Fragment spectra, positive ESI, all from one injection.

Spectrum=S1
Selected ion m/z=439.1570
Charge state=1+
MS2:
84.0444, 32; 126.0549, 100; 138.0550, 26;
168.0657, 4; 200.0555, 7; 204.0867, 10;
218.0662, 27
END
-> Ion C16H27N2O12+, likely [M+H]+ of C16H26N2O12; structure open. Class: Organooxygen compounds. Observed at 0.9 min.
Peak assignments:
  84.0444 C4H6NO+
  126.0549 C6H8NO2+
  138.0550 C7H8NO2+
  168.0657 C8H10NO3+
  200.0555 C8H10NO5+
  204.0867 C8H14NO5+
  218.0662 C8H12NO6+

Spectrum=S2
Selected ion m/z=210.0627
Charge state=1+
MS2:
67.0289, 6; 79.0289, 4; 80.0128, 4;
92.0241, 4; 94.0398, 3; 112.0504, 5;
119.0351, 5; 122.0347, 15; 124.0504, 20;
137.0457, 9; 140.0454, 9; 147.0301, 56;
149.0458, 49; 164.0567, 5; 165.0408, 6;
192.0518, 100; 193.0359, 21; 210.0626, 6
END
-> Ion C7H8N5O3+, likely [M+H]+ of C7H7N5O3; structure open. Observed at 1.3 min.
Peak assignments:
  67.0289 C3H3N2+ loss of C4H5N3O3
  112.0504 C4H6N3O+ loss of C3H2N2O2
  119.0351 C5H3N4+ loss of C2H5NO3
  122.0347 C5H4N3O+ loss of C2H4N2O2
  124.0504 C5H6N3O+ loss of C2H2N2O2
  137.0457 C5H5N4O+ loss of C2H3NO2
  140.0454 C5H6N3O2+ loss of C2H2N2O
  149.0458 C6H5N4O+ loss of CH3NO2
  164.0567 C6H6N5O+ loss of CH2O2
  165.0408 C6H5N4O2+ loss of CH3NO
  192.0518 C7H6N5O2+ loss of H2O
  193.0359 C7H5N4O3+ loss of NH3
  210.0626 C7H8N5O3+ (precursor)

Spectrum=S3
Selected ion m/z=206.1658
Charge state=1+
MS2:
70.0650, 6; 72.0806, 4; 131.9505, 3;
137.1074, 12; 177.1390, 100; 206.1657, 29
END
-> Ion C12H20N3+, likely [M+H]+ of C12H19N3; structure open. Observed at 1.2 min.
Peak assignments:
  70.0650 C4H8N+ loss of C8H12N2
  72.0806 C4H10N+ loss of C8H10N2
  137.1074 C8H13N2+ loss of C4H7N
  177.1390 C11H17N2+ loss of CH3N
  206.1657 C12H20N3+ (precursor)

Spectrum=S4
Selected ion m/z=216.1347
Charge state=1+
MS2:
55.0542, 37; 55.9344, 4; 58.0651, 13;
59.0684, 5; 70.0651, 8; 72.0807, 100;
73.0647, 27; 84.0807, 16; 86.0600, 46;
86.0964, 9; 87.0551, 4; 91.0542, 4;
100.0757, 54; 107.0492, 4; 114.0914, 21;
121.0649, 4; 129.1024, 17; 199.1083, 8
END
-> Ion C9H18N3O3+, likely [M+H]+ of C9H17N3O3; structure open. Observed at 0.9 min.
Peak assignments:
  55.0542 C4H7+ loss of C5H11N3O3
  58.0651 C3H8N+ loss of C6H10N2O3
  70.0651 C4H8N+ loss of C5H10N2O3
  72.0807 C4H10N+ loss of C5H8N2O3
  73.0647 C4H9O+ loss of C5H9N3O2
  84.0807 C5H10N+ loss of C4H8N2O3
  86.0600 C4H8NO+ loss of C5H10N2O2
  86.0964 C5H12N+ loss of C4H6N2O3
  87.0551 C3H7N2O+ loss of C6H11NO2
  91.0542 C7H7+ loss of C2H11N3O3
  100.0757 C5H10NO+ loss of C4H8N2O2
  114.0914 C6H12NO+ loss of C3H6N2O2
  129.1024 C6H13N2O+ loss of C3H5NO2
  199.1083 C9H15N2O3+ loss of NH3

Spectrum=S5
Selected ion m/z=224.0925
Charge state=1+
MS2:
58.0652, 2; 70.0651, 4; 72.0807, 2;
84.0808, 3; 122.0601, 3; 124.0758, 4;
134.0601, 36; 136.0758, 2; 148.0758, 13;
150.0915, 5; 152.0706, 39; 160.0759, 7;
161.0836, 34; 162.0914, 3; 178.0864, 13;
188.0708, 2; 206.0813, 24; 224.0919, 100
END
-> Ion C11H14NO4+, likely [M+H]+ of C11H13NO4; structure open. Observed at 1.2 min.
Peak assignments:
  58.0652 C3H8N+ loss of C8H6O4
  70.0651 C4H8N+ loss of C7H6O4
  72.0807 C4H10N+ loss of C7H4O4
  84.0808 C5H10N+ loss of C6H4O4
  122.0601 C7H8NO+ loss of C4H6O3
  124.0758 C7H10NO+ loss of C4H4O3
  134.0601 C8H8NO+ loss of C3H6O3
  136.0758 C8H10NO+ loss of C3H4O3
  148.0758 C9H10NO+ loss of C2H4O3
  150.0915 C9H12NO+ loss of C2H2O3
  152.0706 C8H10NO2+ loss of C3H4O2
  160.0759 C10H10NO+ loss of CH2O2 + H2O
  161.0836 C10H11NO+•
  162.0914 C10H12NO+ loss of CH2O3
  178.0864 C10H12NO2+ loss of CH2O2
  188.0708 C11H10NO2+ loss of 2 H2O
  206.0813 C11H12NO3+ loss of H2O
  224.0919 C11H14NO4+ (precursor)

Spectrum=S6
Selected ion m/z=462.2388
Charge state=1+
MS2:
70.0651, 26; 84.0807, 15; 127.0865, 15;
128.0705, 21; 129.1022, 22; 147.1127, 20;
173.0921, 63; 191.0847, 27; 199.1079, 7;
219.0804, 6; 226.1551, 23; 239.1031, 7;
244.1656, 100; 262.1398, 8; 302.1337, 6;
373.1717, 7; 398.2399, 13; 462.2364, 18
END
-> Ion C19H36N5O6S+, likely [M+H]+ of C19H35N5O6S; structure open. Class: Polypeptides. Observed at 0.8 min.
Peak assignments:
  70.0651 C4H8N+
  84.0807 C5H10N+
  127.0865 C6H11N2O+
  128.0705 C6H10NO2+
  129.1022 C6H13N2O+
  147.1127 C6H15N2O2+
  173.0921 C7H13N2O3+
  199.1079 C9H15N2O3+
  226.1551 C11H20N3O2+
  239.1031 C11H15N2O4+
  244.1656 C11H22N3O3+
  262.1398 C10H20N3O5+
  398.2399 C18H32N5O5+ loss of CH4OS
  462.2364 C19H36N5O6S+ (precursor)
Possible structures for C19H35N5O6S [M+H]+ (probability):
  CC(NC(=O)C(N)CCS(C)=O)C(=O)N1CCCC1C(=O)NC(CCCCN)C(=O)O (in silico), p=11%
  something else, p=89%

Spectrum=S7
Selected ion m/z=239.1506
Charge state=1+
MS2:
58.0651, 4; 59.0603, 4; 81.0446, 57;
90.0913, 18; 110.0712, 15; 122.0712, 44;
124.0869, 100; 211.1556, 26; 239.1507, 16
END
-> Composition C11H19N4O2+; not identified further. Observed at 1.1 min.
Peak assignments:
  58.0651 C3H8N+ loss of C8H11N3O2
  81.0446 C4H5N2+ loss of C7H14N2O2
  90.0913 C4H12NO+ loss of C7H7N3O
  110.0712 C5H8N3+ loss of C6H11NO2
  122.0712 C6H8N3+ loss of C5H11NO2
  124.0869 C6H10N3+ loss of C5H9NO2
  211.1556 C10H19N4O+ loss of CO
  239.1507 C11H19N4O2+ (precursor)

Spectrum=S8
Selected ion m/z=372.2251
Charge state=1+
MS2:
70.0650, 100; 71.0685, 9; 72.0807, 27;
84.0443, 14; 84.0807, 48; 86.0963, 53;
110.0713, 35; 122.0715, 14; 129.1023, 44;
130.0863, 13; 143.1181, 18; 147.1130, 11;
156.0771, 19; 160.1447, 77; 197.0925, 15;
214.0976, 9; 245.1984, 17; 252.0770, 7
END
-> Ion C16H30N5O5+, likely [M+H]+ of C16H29N5O5; structure open. Observed at 0.9 min.
Peak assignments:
  70.0650 C4H8N+
  72.0807 C4H10N+
  84.0443 C4H6NO+
  84.0807 C5H10N+
  86.0963 C5H12N+
  110.0713 C5H8N3+
  122.0715 C6H8N3+
  129.1023 C6H13N2O+
  130.0863 C6H12NO2+
  143.1181 C7H15N2O+
  147.1130 C6H15N2O2+
  156.0771 C6H10N3O2+
  160.1447 C7H18N3O+
  197.0925 C9H13N2O3+ loss of C7H17N3O2

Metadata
Source: Escherichia coli
Mass spectrometer: Orbitrap ID-X
Method: Orbitrap ID-X LC-MS/MS
Extract: XAD resin
Data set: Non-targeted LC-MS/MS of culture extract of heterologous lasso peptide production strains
